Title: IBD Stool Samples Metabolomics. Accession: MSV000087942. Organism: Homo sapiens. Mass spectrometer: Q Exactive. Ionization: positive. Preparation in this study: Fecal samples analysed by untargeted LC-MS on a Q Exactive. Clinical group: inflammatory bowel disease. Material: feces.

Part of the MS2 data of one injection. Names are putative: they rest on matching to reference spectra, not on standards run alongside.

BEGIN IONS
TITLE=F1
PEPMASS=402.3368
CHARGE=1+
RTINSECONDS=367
55.0547 3 C4H7+
57.9186 3
67.0546 6 C5H7+
69.0703 8 C5H9+
81.0701 6 C6H9+
83.0856 5 C6H11+
86.0693 3
91.9104 3
95.0856 10 C7H11+
99.8561 4
102.9056 3
105.0701 94 C8H9+
106.0735 8
120.0810 4 C8H10N+
122.0967 100 C8H12N+
123.1001 6
133.8486 3
148.0759 7 C9H10NO+
178.1873 3
202.2350 3
246.1855 5 C16H24NO+ loss of C10H20O
258.1491 4
339.2383 7
343.2223 24
344.2258 14
345.2380 16
346.2403 4
357.2485 8
384.3267 62 C26H42NO+ loss of H2O
385.3293 22
END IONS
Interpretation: Level 3: related to the [M+H]+ ion of 3-hydroxyoctadecanoyl phenethylamine, CCCCCCCCCCCCCCCC(O)CC(=O)NCCc1ccccc1, with -H2 (-2.0157 Da). That gives C26H43NO2 ([M+H]+). Treat the relationship as a lead only.

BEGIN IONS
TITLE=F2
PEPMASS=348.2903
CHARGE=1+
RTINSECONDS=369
57.0704 4 C4H9+
71.0860 4 C5H11+
90.9768 4
93.0701 2 C7H9+
95.0856 3 C7H11+
121.0651 100 C8H9O+
122.0685 9
138.0918 38 C8H12NO+
139.0952 3
348.2901 16 C22H38NO2+ precursor
END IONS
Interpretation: [M+H]+ of C22H37NO2; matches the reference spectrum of CCCCCCCCCCCCCC(=O)NCCc1ccc(O)cc1. The spectrum does not place double bonds or branches.

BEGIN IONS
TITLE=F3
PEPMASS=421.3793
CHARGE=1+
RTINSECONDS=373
67.0546 2
69.0703 4 C5H9+
80.9481 3
81.0701 2
82.9451 2
86.0602 5 C4H8NO+
86.0966 89 C5H12N+
87.1000 4
90.9768 4
103.1231 3
136.0763 4 C8H10NO+
142.1230 45 C8H16NO+
143.1265 4
158.9643 2
159.1494 100 C8H19N2O+
160.1527 9
165.0549 2
182.0817 5
348.3270 5 C23H42NO+ loss of C3H7NO
365.3533 10 C23H45N2O+ loss of C3H4O
366.3567 3
421.3792 23 C26H49N2O2+ precursor
END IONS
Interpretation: Ion C26H49N2O2+, likely [M+H]+ of C26H48N2O2; structure open.

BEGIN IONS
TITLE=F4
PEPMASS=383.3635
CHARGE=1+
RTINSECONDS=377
72.0447 3
86.0966 42 C5H12N+
87.0999 2
128.1073 45 C7H14NO+
129.1106 3
145.1339 100 C7H17N2O+
146.1371 8
324.3263 5 C21H42NO+ loss of C2H5NO
341.3529 4 C21H45N2O+ loss of C2H2O
383.3635 29 C23H47N2O2+ precursor
END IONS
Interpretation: Ion C23H47N2O2+, likely [M+H]+ of C23H46N2O2; structure open.
Chance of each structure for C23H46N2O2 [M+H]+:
- CCCCCCCCCCCCCCCC(=O)NCCCCCNC(C)=O (in silico), p=0.19
- none of these, p=0.81

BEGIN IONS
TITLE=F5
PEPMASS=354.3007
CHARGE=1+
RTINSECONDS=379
72.0811 41 C4H10N+
81.0702 4 C6H9+
82.9451 7
90.0552 11 C3H8NO2+
90.9769 7
91.8901 6
98.9194 5
100.0758 100 C5H10NO+
118.0867 29 C5H12NO2+
134.9910 5
218.9200 5
301.3763 5
308.9008 10
321.8665 4
END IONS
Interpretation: Ion C21H40NO3+, likely [M+H]+ of C21H39NO3; structure open.

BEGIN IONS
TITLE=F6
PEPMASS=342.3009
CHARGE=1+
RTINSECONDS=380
57.0704 7 C4H9+
69.0703 2 C5H9+
71.0859 4 C5H11+
80.9481 4
86.0966 100 C5H12N+
87.1000 5
89.0601 2
91.8899 3
95.0856 4 C7H11+
100.0758 4
103.9623 2
123.0808 3
132.1023 65 C6H14NO2+
133.0864 3
133.1057 5
153.0757 2
155.1599 2
163.0756 3
203.8905 3
216.1160 2
259.2456 2
296.2948 3 C19H38NO+ loss of CH2O2
END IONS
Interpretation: [M+H]+ of Leu-C14:0 (C20H39NO3); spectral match. C(C(C)C)C(NC(=O)CCCCCCCCCCCCC)C(=O)O Branching and double-bond position are not determined by this spectrum.

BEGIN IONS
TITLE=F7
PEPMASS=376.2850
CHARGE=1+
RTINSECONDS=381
57.0705 3 C4H9+
89.0598 20
90.9768 3
95.0857 3 C7H11+
107.0705 2
109.1013 2 C8H13+
120.0811 100 C8H10N+
121.0844 8
123.0808 2
133.0863 6
149.0597 2 C9H9O2+
151.0966 4
166.0866 80 C9H12NO2+
167.0900 8
195.1237 11
END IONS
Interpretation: Level 3: C23H37NO3 | [M+H]+ | N-Tetradecanoylphenylalanine or isomer | CCCCCCCCCCCCCC(=O)NC(Cc1ccccc1)C(=O)O The spectrum does not place double bonds or branches.

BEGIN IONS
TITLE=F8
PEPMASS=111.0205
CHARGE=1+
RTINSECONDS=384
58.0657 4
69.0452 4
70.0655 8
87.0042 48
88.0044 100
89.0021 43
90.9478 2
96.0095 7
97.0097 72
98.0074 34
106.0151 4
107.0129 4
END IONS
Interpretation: No annotation.

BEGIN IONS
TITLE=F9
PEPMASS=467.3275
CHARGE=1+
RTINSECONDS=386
59.0610 3
67.0547 2
89.0600 2
95.0857 2
130.0656 6 C9H8N+
132.0813 4
144.0811 5 C10H10N+
146.0603 16 C9H8NO+
159.0919 36 C10H11N2+
160.0954 3
170.0605 2
188.0711 100 C11H10NO2+
189.0746 11
205.0975 27 C11H13N2O2+
206.1017 3
421.3218 4
END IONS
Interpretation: Ion C29H43N2O3+, likely [M+H]+ of C29H42N2O3; structure open. Class: Carboxylic acids and derivatives.

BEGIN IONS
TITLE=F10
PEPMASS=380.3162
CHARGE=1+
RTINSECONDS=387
55.0548 7 C4H7+
67.0546 3 C5H7+
71.0074 3
72.0811 100 C4H10N+
73.0844 4
79.0546 3 C6H7+
81.0699 5 C6H9+
89.0598 6
90.9767 11
95.0857 6 C7H11+
100.0758 58 C5H10NO+
101.0600 4
107.9670 6
118.0865 78 C5H12NO2+
119.0899 4
184.8892 5
195.1234 13
197.0072 3
215.7563 3
258.8611 3
310.7180 3
334.3101 5 C22H40NO+ loss of CH2O2
372.9589 3
END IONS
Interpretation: [M+H]+ of C23H41NO3. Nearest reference: FA 18:2 amide of norvaline; the fit is partial. Double-bond position and branching are not determined. Class: N-acyl amide.

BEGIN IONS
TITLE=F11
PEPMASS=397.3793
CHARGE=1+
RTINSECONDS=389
69.0702 4
71.0858 2
81.0701 5 C6H9+
86.0602 3
86.0966 77 C5H12N+
87.0999 8
89.0599 4
91.8892 4
91.9950 2
95.0859 3
101.0598 4
103.9656 3
114.0918 3
128.1073 17 C7H14NO+
142.1231 38 C8H16NO+
143.1264 5
145.1339 44 C7H17N2O+
146.1370 5
159.1494 100 C8H19N2O+
160.1528 8
199.9199 3
202.1316 2
280.7725 3
321.9853 3
324.3268 9 C21H42NO+ loss of C3H7NO
341.3531 12 C21H45N2O+ loss of C3H4O
397.3791 45 C24H49N2O2+ precursor
END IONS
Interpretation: Ion C24H49N2O2+, likely [M+H]+ of C24H48N2O2; structure open.
Chance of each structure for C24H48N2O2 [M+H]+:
- CCCCCCCCCCCCCCCC(=O)NCCCCCNC(=O)CC (in silico), p=0.13
- none of these, p=0.87

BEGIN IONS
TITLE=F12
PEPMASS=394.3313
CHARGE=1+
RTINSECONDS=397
67.0546 3 C5H7+
69.0703 3 C5H9+
81.0700 4 C6H9+
86.0966 100 C5H12N+
87.0999 4
89.0597 8
95.0855 6 C7H11+
100.0758 3
109.1014 3 C8H13+
114.0917 4
131.1184 4
132.1023 69 C6H14NO2+
133.0863 4
133.1056 3
195.1232 10
348.3270 4 C23H42NO+ loss of CH2O2
END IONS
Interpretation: FA 18:2 amide of leucine, C24H43NO3, [M+H]+ (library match). Double-bond position and branching are not determined. Belongs to N-acyl amide.
